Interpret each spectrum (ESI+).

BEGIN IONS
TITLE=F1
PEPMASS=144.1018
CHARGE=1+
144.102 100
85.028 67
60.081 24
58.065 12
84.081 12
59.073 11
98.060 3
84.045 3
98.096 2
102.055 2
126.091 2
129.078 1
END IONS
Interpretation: The ion is C7H14NO2+. Class: Fatty Acyls. CE 30.
Peak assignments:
  58.065 C3H8N+ (C4H6O2 lost)
  60.081 C3H10N+ (C4H4O2 lost)
  84.081 C5H10N+ (C2H4O2 lost)
  85.028 C4H5O2+ (C3H9N lost)
  98.060 C5H8NO+ (C2H6O lost)
  144.102 C7H14NO2+ (precursor)

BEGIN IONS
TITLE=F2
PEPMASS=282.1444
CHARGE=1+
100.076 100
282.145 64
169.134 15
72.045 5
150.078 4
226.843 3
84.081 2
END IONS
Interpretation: Ion C13H20N3O4+, likely [M+H]+ of C13H19N3O4; structure open. CE 30.
Peak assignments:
  72.045 C3H6NO+
  100.076 C5H10NO+
  169.134 C9H17N2O+
  282.145 C13H20N3O4+ (precursor)

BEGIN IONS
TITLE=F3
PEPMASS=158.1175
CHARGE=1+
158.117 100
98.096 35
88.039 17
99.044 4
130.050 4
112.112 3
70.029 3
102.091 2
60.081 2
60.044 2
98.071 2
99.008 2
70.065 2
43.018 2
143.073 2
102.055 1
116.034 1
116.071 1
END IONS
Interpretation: Ion C8H16NO2+, likely [M+H]+ of C8H15NO2; structure open. CE 30.
Peak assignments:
  43.018 C2H3O+
  60.044 C2H6NO+ (C6H10O lost)
  60.081 C3H10N+ (C5H6O2 lost)
  70.029 C3H4NO+ (C5H12O lost)
  70.065 C4H8N+ (C4H8O2 lost)
  88.039 C3H6NO2+ (C5H10 lost)
  98.096 C6H12N+ (C2H4O2 lost)
  99.044 C5H7O2+ (C3H9N lost)
  102.055 C4H8NO2+ (C4H8 lost)
  102.091 C5H12NO+ (C3H4O lost)
  112.112 C7H14N+ (CH2O2 lost)
  158.117 C8H16NO2+ (precursor)

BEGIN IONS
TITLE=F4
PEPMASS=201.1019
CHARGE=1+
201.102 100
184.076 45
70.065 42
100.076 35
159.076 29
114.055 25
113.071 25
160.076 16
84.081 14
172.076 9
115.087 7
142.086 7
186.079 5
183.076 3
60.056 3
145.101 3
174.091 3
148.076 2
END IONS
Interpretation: Level 4: C12H13N2O+. CE 30.
Peak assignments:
  70.065 C4H8N+
  113.071 C5H9N2O+ (C7H4 lost)
  145.101 C11H13+ (CN2O lost)
  148.076 C9H10NO+ (C3H3N lost)
  160.076 C10H10NO+ (C2H3N lost)
  172.076 C11H10NO+ (CH3N lost)
  174.091 C11H12NO+ (HCN lost)
  184.076 C12H10NO+ (NH3 lost)
  201.102 C12H13N2O+ (precursor)

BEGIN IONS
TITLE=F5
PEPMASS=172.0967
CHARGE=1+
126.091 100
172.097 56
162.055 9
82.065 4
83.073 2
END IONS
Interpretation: Ion C8H14NO3+, likely [M+H]+ of C8H13NO3; structure open. CE 30.
Peak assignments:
  126.091 C7H12NO+ (CH2O2 lost)
  172.097 C8H14NO3+ (precursor)
